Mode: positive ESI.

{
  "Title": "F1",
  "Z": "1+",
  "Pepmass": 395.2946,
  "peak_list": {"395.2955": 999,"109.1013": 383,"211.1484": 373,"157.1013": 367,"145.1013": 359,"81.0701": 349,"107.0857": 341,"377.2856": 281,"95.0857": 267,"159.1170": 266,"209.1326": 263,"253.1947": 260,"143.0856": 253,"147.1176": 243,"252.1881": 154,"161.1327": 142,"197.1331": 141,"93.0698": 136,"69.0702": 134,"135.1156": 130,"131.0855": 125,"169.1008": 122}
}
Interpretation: Composition C27H39O2+; not identified further. Likely class: Steroids and steroid derivatives. Retention time: 245 s.
Peak assignments: 395.2955 C27H39O2+ (precursor); 377.2856 C27H37O+; 253.1947 C19H25+; 252.1881 C19H24+•; 211.1484 C16H19+; 209.1326 C16H17+; 197.1331 C15H17+; 169.1008 C13H13+; 161.1327 C12H17+; 159.1170 C12H15+; 157.1013 C12H13+; 147.1176 C11H15+; 145.1013 C11H13+; 143.0856 C11H11+; 131.0855 C10H11+; 109.1013 C8H13+; 107.0857 C8H11+; 95.0857 C7H11+; 93.0698 C7H9+; 81.0701 C6H9+; 69.0702 C5H9+

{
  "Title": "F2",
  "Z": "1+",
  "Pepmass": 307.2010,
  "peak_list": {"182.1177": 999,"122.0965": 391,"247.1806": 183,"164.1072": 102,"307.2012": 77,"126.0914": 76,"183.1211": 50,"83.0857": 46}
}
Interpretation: Ion formula probably C17H27N2O3+. Retention time: 246 s.
Peak assignments: 307.2012 C17H27N2O3+ (precursor); 247.1806 C15H23N2O+; 182.1177 C10H16NO2+; 164.1072 C10H14NO+; 126.0914 C7H12NO+; 122.0965 C8H12N+; 83.0857 C6H11+

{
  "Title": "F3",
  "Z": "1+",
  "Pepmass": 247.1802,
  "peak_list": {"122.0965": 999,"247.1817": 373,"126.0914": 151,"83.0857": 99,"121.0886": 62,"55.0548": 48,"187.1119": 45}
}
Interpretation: Composition C15H23N2O+; not identified further. Retention time: 246 s.
Peak assignments: 247.1817 C15H23N2O+ (precursor); 187.1119 C13H15O+; 126.0914 C7H12NO+; 122.0965 C8H12N+; 83.0857 C6H11+; 55.0548 C4H7+

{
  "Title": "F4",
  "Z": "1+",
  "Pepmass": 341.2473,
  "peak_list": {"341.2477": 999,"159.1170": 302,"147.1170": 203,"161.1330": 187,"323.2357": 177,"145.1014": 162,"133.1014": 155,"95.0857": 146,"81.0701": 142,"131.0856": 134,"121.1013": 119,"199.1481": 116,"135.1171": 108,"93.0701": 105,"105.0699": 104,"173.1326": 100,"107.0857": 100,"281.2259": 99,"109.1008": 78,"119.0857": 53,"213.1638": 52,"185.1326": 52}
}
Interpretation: C23H33O2+; most likely C23H36O4 as [M+H-2H2O]+. No structure assigned. Retention time: 247 s.
Peak assignments: 341.2477 C23H33O2+ (precursor); 281.2259 C21H29+; 213.1638 C16H21+; 199.1481 C15H19+; 185.1326 C14H17+; 173.1326 C13H17+; 161.1330 C12H17+; 159.1170 C12H15+; 147.1170 C11H15+; 145.1014 C11H13+; 135.1171 C10H15+; 133.1014 C10H13+; 131.0856 C10H11+; 121.1013 C9H13+; 119.0857 C9H11+; 109.1008 C8H13+; 107.0857 C8H11+; 105.0699 C8H9+; 95.0857 C7H11+; 93.0701 C7H9+; 81.0701 C6H9+

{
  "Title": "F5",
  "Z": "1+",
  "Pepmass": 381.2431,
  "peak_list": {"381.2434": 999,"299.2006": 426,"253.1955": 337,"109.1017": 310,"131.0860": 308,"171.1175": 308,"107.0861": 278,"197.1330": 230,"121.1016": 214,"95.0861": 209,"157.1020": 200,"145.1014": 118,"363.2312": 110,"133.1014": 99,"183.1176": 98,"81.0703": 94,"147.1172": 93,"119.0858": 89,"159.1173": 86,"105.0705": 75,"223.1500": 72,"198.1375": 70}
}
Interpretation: Ion formula probably C25H33O3+. Retention time: 247 s.
Peak assignments: 381.2434 C25H33O3+ (precursor); 363.2312 C25H31O2+; 299.2006 C20H27O2+; 253.1955 C19H25+; 197.1330 C15H17+; 183.1176 C14H15+; 171.1175 C13H15+; 159.1173 C12H15+; 157.1020 C12H13+; 147.1172 C11H15+; 145.1014 C11H13+; 133.1014 C10H13+; 131.0860 C10H11+; 121.1016 C9H13+; 119.0858 C9H11+; 109.1017 C8H13+; 107.0861 C8H11+; 105.0705 C8H9+; 95.0861 C7H11+; 81.0703 C6H9+

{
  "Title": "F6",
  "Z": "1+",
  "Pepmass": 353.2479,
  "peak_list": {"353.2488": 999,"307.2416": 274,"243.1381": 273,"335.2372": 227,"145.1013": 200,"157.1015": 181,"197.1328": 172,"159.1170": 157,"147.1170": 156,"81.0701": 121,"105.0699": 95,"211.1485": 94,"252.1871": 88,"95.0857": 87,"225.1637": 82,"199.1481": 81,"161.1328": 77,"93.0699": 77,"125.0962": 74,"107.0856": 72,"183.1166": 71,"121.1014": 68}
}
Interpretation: Composition C24H33O2+; not identified further. Possibly formed in the source. Retention time: 248 s.
Peak assignments: 353.2488 C24H33O2+ (precursor); 335.2372 C24H31O+; 307.2416 C23H31+; 252.1871 C19H24+•; 243.1381 C16H19O2+; 225.1637 C17H21+; 211.1485 C16H19+; 199.1481 C15H19+; 197.1328 C15H17+; 183.1166 C14H15+; 161.1328 C12H17+; 159.1170 C12H15+; 157.1015 C12H13+; 147.1170 C11H15+; 145.1013 C11H13+; 125.0962 C8H13O+; 121.1014 C9H13+; 107.0856 C8H11+; 105.0699 C8H9+; 95.0857 C7H11+; 93.0699 C7H9+; 81.0701 C6H9+

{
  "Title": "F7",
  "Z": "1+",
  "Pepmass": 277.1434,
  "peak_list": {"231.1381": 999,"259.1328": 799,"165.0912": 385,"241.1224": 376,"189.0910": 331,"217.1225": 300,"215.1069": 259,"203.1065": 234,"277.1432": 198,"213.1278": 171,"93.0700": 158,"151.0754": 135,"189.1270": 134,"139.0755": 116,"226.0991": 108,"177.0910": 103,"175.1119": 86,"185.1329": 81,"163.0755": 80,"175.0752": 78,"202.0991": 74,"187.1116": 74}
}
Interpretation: C16H21O4+; most likely C16H20O4 as [M+H]+. No structure assigned. Retention time: 248 s.
Peak assignments: 277.1432 C16H21O4+ (precursor); 259.1328 C16H19O3+; 241.1224 C16H17O2+; 231.1381 C15H19O2+; 226.0991 C15H14O2+•; 217.1225 C14H17O2+; 215.1069 C14H15O2+; 213.1278 C15H17O+; 203.1065 C13H15O2+; 189.1270 C13H17O+; 189.0910 C12H13O2+; 187.1116 C13H15O+; 185.1329 C14H17+; 177.0910 C11H13O2+; 175.1119 C12H15O+; 175.0752 C11H11O2+; 165.0912 C10H13O2+; 163.0755 C10H11O2+; 151.0754 C9H11O2+; 139.0755 C8H11O2+; 93.0700 C7H9+
Chance of each structure: CC1=C(C)C(=O)C(CCC2(C)CCC(=O)O2)=C(C)C1=O as [M+H]+ 0.21; CC(=CCC1=C(C)C(=O)C(C)=C(C)C1=O)CCC(=O)O as [M+H]+ 0.16; Tocopheronic acid, CC1=C(C)C(=O)C(CCC(C)(O)CCC(=O)O)=C(C)C1=O as [M+H-H2O]+ 0.07; not listed 0.56

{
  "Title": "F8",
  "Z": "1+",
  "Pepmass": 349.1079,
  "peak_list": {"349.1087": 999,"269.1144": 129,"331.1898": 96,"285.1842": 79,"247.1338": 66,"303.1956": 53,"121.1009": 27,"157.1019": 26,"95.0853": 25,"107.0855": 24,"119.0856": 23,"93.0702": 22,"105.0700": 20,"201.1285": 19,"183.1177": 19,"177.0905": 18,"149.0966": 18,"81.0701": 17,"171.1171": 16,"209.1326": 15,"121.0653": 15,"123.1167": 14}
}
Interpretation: C16H22NaO5S+; most likely C16H22O5S as [M+Na]+. No structure assigned. Retention time: 249 s.
Peak assignments: 349.1087 C16H22NaO5S+ (precursor); 269.1144 C15H18NaO3+; 247.1338 C15H19O3+; 201.1285 C14H17O+; 177.0905 C11H13O2+; 171.1171 C13H15+; 157.1019 C12H13+; 149.0966 C10H13O+; 123.1167 C9H15+; 121.1009 C9H13+; 121.0653 C8H9O+; 119.0856 C9H11+; 107.0855 C8H11+; 105.0700 C8H9+; 95.0853 C7H11+; 93.0702 C7H9+; 81.0701 C6H9+

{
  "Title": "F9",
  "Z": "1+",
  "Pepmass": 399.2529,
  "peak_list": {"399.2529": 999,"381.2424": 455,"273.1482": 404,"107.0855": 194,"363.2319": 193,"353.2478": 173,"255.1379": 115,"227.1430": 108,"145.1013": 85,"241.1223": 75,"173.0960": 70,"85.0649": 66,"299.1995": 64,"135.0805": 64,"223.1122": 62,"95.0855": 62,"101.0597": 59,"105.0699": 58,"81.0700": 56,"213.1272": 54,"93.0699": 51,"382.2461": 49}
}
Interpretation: Composition C25H35O4+; not identified further. Retention time: 251 s.
Peak assignments: 399.2529 C25H35O4+ (precursor); 381.2424 C25H33O3+; 363.2319 C25H31O2+; 353.2478 C24H33O2+; 299.1995 C20H27O2+; 273.1482 C17H21O3+; 255.1379 C17H19O2+; 241.1223 C16H17O2+; 227.1430 C16H19O+; 223.1122 C16H15O+; 213.1272 C15H17O+; 173.0960 C12H13O+; 145.1013 C11H13+; 135.0805 C9H11O+; 107.0855 C8H11+; 105.0699 C8H9+; 101.0597 C5H9O2+; 95.0855 C7H11+; 93.0699 C7H9+; 85.0649 C5H9O+; 81.0700 C6H9+

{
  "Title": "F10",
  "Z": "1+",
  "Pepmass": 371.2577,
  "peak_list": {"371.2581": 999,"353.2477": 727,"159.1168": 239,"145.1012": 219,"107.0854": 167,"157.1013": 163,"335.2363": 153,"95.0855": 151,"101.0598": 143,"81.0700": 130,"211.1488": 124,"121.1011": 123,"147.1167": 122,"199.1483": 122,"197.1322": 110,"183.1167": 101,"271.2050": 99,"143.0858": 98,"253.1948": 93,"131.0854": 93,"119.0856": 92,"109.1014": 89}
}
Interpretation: Composition C24H35O3+; not identified further. Retention time: 252 s.
Peak assignments: 371.2581 C24H35O3+ (precursor); 353.2477 C24H33O2+; 335.2363 C24H31O+; 271.2050 C19H27O+; 253.1948 C19H25+; 211.1488 C16H19+; 199.1483 C15H19+; 197.1322 C15H17+; 183.1167 C14H15+; 159.1168 C12H15+; 157.1013 C12H13+; 147.1167 C11H15+; 145.1012 C11H13+; 143.0858 C11H11+; 131.0854 C10H11+; 121.1011 C9H13+; 119.0856 C9H11+; 109.1014 C8H13+; 107.0854 C8H11+; 101.0598 C5H9O2+; 95.0855 C7H11+; 81.0700 C6H9+

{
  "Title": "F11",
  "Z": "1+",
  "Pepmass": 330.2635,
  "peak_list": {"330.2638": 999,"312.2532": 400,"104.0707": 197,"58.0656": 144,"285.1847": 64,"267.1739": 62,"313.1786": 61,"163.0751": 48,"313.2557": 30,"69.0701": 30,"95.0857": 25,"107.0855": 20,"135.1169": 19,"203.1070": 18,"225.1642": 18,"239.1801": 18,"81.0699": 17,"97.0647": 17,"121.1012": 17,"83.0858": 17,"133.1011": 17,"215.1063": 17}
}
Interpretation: Composition C18H36NO4+; not identified further. Likely class: Carboxylic acids and derivatives. Retention time: 253 s.
Peak assignments: 330.2638 C18H36NO4+ (precursor); 312.2532 C18H34NO3+; 163.0751 C10H11O2+; 135.1169 C10H15+; 133.1011 C10H13+; 121.1012 C9H13+; 107.0855 C8H11+; 104.0707 C4H10NO2+; 97.0647 C6H9O+; 95.0857 C7H11+; 83.0858 C6H11+; 81.0699 C6H9+; 69.0701 C5H9+; 58.0656 C3H8N+
Chance of each structure for C18H35NO4 [M+H]+: C[N+](C)(CCCCCCCCCCCCCC(=O)O)CC(=O)[O-] (in silico) 0.12; not listed 0.88

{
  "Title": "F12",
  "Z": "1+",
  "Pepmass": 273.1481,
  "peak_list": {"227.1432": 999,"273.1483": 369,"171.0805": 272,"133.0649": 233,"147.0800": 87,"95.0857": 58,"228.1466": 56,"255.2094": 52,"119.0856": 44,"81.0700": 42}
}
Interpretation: Composition C17H21O3+; not identified further. Retention time: 253 s.
Peak assignments: 273.1483 C17H21O3+ (precursor); 227.1432 C16H19O+; 171.0805 C12H11O+; 147.0800 C10H11O+; 133.0649 C9H9O+; 119.0856 C9H11+; 95.0857 C7H11+; 81.0700 C6H9+

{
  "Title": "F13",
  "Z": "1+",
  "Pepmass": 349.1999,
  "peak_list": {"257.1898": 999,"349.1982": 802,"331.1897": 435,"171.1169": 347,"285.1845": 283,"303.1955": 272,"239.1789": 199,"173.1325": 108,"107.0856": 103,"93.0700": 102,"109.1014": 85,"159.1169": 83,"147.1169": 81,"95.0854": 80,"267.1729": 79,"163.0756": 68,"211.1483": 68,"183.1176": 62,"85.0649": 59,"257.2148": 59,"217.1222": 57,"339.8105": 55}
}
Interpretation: Unassigned. Retention time: 254 s.

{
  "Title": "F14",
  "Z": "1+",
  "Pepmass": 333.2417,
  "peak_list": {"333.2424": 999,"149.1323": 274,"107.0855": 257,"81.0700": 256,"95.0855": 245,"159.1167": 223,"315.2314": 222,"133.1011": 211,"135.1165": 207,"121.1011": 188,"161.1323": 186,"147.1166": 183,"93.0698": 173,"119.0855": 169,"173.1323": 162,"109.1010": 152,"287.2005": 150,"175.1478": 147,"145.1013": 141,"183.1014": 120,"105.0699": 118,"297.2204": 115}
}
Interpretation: C21H33O3+; most likely C21H32O3 as [M+H]+. No structure assigned. Retention time: 255 s.
Peak assignments: 333.2424 C21H33O3+ (precursor); 315.2314 C21H31O2+; 297.2204 C21H29O+; 287.2005 C19H27O2+; 183.1014 C10H15O3+; 175.1478 C13H19+; 173.1323 C13H17+; 161.1323 C12H17+; 159.1167 C12H15+; 149.1323 C11H17+; 147.1166 C11H15+; 145.1013 C11H13+; 135.1165 C10H15+; 133.1011 C10H13+; 121.1011 C9H13+; 119.0855 C9H11+; 109.1010 C8H13+; 107.0855 C8H11+; 105.0699 C8H9+; 95.0855 C7H11+; 93.0698 C7H9+; 81.0700 C6H9+
Chance of each structure: Tetrahydrodeoxycortisol, CC12CCC(O)CC1CCC1C2CCC2(C)C1CCC2(O)C(=O)CO as [M+H-H2O]+ 0.11; CC12CC(=O)C3C(CCC4CCCCC43C)C1CCC2C(=O)CO as [M+H]+ 0.08; CC12CCCC1C1CCC3CC(CC(=O)O)CC(=O)C3(C)C1CC2 as [M+H]+ 0.08; Alfaxalone, CC(=O)C1CCC2C3CCC4CC(O)CCC4(C)C3C(=O)CC12C as [M+H]+ 0.05; not listed 0.68

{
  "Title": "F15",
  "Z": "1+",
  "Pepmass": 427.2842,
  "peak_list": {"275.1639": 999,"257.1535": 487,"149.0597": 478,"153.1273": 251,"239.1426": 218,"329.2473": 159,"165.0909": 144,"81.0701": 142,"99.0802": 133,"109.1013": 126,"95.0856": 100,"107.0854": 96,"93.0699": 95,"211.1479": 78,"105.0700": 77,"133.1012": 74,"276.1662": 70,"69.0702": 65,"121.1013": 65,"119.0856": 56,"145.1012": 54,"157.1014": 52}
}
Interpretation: Ion formula probably C27H39O4+. Retention time: 255 s.
Peak assignments: 329.2473 C22H33O2+; 275.1639 C17H23O3+; 257.1535 C17H21O2+; 239.1426 C17H19O+; 211.1479 C16H19+; 165.0909 C10H13O2+; 157.1014 C12H13+; 153.1273 C10H17O+; 149.0597 C9H9O2+; 145.1012 C11H13+; 133.1012 C10H13+; 121.1013 C9H13+; 119.0856 C9H11+; 109.1013 C8H13+; 107.0854 C8H11+; 105.0700 C8H9+; 99.0802 C6H11O+; 95.0856 C7H11+; 93.0699 C7H9+; 81.0701 C6H9+; 69.0702 C5H9+

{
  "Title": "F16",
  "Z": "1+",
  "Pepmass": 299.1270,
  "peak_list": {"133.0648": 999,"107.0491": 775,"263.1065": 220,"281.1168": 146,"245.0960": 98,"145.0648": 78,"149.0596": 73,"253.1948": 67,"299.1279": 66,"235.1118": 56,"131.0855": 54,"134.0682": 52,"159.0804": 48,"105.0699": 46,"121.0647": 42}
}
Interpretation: [M+H]+, C18H18O4, O=C1OCC(Cc2cccc(O)c2)C1Cc1cccc(O)c1, Enterolactone [level 2]. Retention time: 256 s.
Peak assignments: 299.1279 C18H19O4+ (precursor); 281.1168 C18H17O3+; 263.1065 C18H15O2+; 245.0960 C18H13O+; 235.1118 C17H15O+; 159.0804 C11H11O+; 149.0596 C9H9O2+; 145.0648 C10H9O+; 133.0648 C9H9O+; 121.0647 C8H9O+; 107.0491 C7H7O+; 105.0699 C8H9+

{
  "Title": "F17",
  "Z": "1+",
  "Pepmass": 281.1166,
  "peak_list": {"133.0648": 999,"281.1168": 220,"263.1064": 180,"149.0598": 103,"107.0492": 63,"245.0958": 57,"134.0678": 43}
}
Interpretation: Composition C18H17O3+; not identified further. Retention time: 256 s.
Peak assignments: 281.1168 C18H17O3+ (precursor); 263.1064 C18H15O2+; 245.0958 C18H13O+; 149.0598 C9H9O2+; 133.0648 C9H9O+; 107.0492 C7H7O+
Chance of each structure for C18H18O4 [M+H-H2O]+: Enterolactone, O=C1OCC(Cc2cccc(O)c2)C1Cc1cccc(O)c1 0.30; not listed 0.70

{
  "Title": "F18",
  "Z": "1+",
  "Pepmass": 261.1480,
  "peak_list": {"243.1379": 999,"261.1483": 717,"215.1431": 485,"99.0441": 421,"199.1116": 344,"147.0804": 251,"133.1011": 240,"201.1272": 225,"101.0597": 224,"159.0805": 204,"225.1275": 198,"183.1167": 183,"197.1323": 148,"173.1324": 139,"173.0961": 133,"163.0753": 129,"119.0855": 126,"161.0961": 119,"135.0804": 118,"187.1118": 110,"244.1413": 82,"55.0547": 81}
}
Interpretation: C16H21O3+; most likely C16H20O3 as [M+H]+. No structure assigned. Retention time: 257 s.
Peak assignments: 261.1483 C16H21O3+ (precursor); 243.1379 C16H19O2+; 225.1275 C16H17O+; 215.1431 C15H19O+; 201.1272 C14H17O+; 199.1116 C14H15O+; 197.1323 C15H17+; 187.1118 C13H15O+; 183.1167 C14H15+; 173.1324 C13H17+; 173.0961 C12H13O+; 163.0753 C10H11O2+; 161.0961 C11H13O+; 159.0805 C11H11O+; 147.0804 C10H11O+; 135.0804 C9H11O+; 133.1011 C10H13+; 119.0855 C9H11+; 101.0597 C5H9O2+; 99.0441 C5H7O2+; 55.0547 C4H7+
Chance of each structure: CC(O)C=CC1C=CC(=O)C1=CCCCCCC(=O)O as [M+H-H2O]+ 0.05; CC=CCC1C=CC(=O)C1=CCC1CCCC(=O)O1 as [M+H]+ 0.05; not listed 0.90

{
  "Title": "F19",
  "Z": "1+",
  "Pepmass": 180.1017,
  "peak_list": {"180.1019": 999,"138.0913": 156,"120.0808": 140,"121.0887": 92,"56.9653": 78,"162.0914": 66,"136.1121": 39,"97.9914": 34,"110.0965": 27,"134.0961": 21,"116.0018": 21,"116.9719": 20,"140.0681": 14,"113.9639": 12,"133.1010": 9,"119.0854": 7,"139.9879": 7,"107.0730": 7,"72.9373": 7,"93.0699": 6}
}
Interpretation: Composition C10H14NO2+; not identified further. Retention time: 257 s.
Peak assignments: 180.1019 C10H14NO2+ (precursor); 162.0914 C10H12NO+; 138.0913 C8H12NO+; 136.1121 C9H14N+; 134.0961 C9H12N+; 121.0887 C8H11N+•; 120.0808 C8H10N+; 119.0854 C9H11+; 110.0965 C7H12N+; 93.0699 C7H9+

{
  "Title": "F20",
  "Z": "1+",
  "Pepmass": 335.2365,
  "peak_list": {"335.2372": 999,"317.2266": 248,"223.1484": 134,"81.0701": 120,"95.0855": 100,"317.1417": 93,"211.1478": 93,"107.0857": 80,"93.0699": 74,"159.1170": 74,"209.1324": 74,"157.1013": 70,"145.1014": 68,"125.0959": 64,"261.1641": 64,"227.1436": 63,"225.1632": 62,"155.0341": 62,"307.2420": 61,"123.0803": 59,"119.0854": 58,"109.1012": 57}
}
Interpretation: Composition C24H31O+; not identified further. Retention time: 257 s.
Peak assignments: 335.2372 C24H31O+ (precursor); 317.2266 C24H29+; 307.2420 C23H31+; 261.1641 C20H21+; 227.1436 C16H19O+; 225.1632 C17H21+; 223.1484 C17H19+; 211.1478 C16H19+; 209.1324 C16H17+; 159.1170 C12H15+; 157.1013 C12H13+; 145.1014 C11H13+; 125.0959 C8H13O+; 123.0803 C8H11O+; 119.0854 C9H11+; 109.1012 C8H13+; 107.0857 C8H11+; 95.0855 C7H11+; 93.0699 C7H9+; 81.0701 C6H9+

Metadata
Source: Rattus norvegicus
Mass spectrometer: Q Exactive
Preparation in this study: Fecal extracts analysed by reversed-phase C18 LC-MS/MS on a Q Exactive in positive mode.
Material: feces
Treatment: prebiotic diet
Setting: normal light-dark cycle
Data set: ONR Primary - Rat - fecal
Keywords: ONR, Stool, metabolomics, sleep, GNPS
